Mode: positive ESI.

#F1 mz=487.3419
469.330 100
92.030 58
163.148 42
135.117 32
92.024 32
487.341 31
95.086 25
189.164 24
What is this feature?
Composition C30H47O5+; not identified further. May be an in-source fragment. Estimated probability 1.00.
Peak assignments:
95.086 C7H11+
135.117 C10H15+
163.148 C12H19+
189.164 C14H21+
469.330 C30H45O4+
487.341 C30H47O5+ precursor

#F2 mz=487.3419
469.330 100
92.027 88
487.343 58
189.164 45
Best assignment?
Composition C30H47O5+; not identified further. Likely class: Prenol lipids. May be an in-source fragment. Estimated probability 1.00.
Peak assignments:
189.164 C14H21+
469.330 C30H45O4+
487.343 C30H47O5+ precursor

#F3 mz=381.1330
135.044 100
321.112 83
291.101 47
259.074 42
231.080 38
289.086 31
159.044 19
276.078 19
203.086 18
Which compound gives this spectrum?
Composition C22H21O6+; not identified further. Estimated probability 1.00.
Peak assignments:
135.044 C8H7O2+
159.044 C10H7O2+
203.086 C16H11+
231.080 C17H11O+
276.078 C18H12O3+•
289.086 C19H13O3+
291.101 C19H15O3+
321.112 C20H17O4+

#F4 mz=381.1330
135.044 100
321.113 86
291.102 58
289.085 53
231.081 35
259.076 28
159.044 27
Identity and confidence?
Composition C22H21O6+; not identified further. Estimated probability 1.00.
Peak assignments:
135.044 C8H7O2+
159.044 C10H7O2+
231.081 C17H11O+
259.076 C18H11O2+
289.085 C19H13O3+
291.102 C19H15O3+
321.113 C20H17O4+

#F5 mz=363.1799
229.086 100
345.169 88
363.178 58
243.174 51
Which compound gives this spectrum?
Composition C20H27O6+; not identified further. Estimated probability 1.00.
Peak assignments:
229.086 C14H13O3+
243.174 C17H23O+
345.169 C20H25O5+
363.178 C20H27O6+ precursor
Ranked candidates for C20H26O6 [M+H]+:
Ponicidin, C=C1C(=O)C23C4OC5OC2(O)C(O)C2C(C)(C)CCC(O)C52C3CCC14: 28%
not listed: 72%

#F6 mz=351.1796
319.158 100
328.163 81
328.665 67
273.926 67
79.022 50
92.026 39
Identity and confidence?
Unassigned.

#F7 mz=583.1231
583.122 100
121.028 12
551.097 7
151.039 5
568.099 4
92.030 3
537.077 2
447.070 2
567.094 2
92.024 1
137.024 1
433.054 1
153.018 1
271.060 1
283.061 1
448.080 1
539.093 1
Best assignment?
Likely formula C32H22O11 ([M+H]+, ion C32H23O11+). Estimated probability 0.96.
Peak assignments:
121.028 C7H5O2+
137.024 C7H5O3+
151.039 C8H7O3+
153.018 C7H5O4+
271.060 C15H11O5+
283.061 C16H11O5+
433.054 C23H13O9+
447.070 C24H15O9+
551.097 C31H19O10+
567.094 C31H19O11+
568.099 C31H20O11+•
583.122 C32H23O11+ precursor
Ranked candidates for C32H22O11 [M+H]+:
5'-Methoxybilobetin, COc1cc(-c2cc(=O)c3c(O)cc(O)cc3o2)cc(-c2c(O)cc(O)c3c(=O)cc(-c4ccc(O)cc4)oc23)c1OC: 17%
not listed: 83%

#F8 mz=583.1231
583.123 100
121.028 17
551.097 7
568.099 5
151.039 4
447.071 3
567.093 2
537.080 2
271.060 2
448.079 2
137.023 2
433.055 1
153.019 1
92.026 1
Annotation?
Likely formula C32H22O11 ([M+H]+, ion C32H23O11+). Estimated probability 0.98.
Peak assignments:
121.028 C7H5O2+
137.023 C7H5O3+
151.039 C8H7O3+
153.019 C7H5O4+
271.060 C15H11O5+
433.055 C23H13O9+
447.071 C24H15O9+
537.080 C30H17O10+
551.097 C31H19O10+
567.093 C31H19O11+
568.099 C31H20O11+•
583.123 C32H23O11+ precursor
Ranked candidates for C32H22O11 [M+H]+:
5'-Methoxybilobetin, COc1cc(-c2cc(=O)c3c(O)cc(O)cc3o2)cc(-c2c(O)cc(O)c3c(=O)cc(-c4ccc(O)cc4)oc23)c1OC: 17%
not listed: 83%
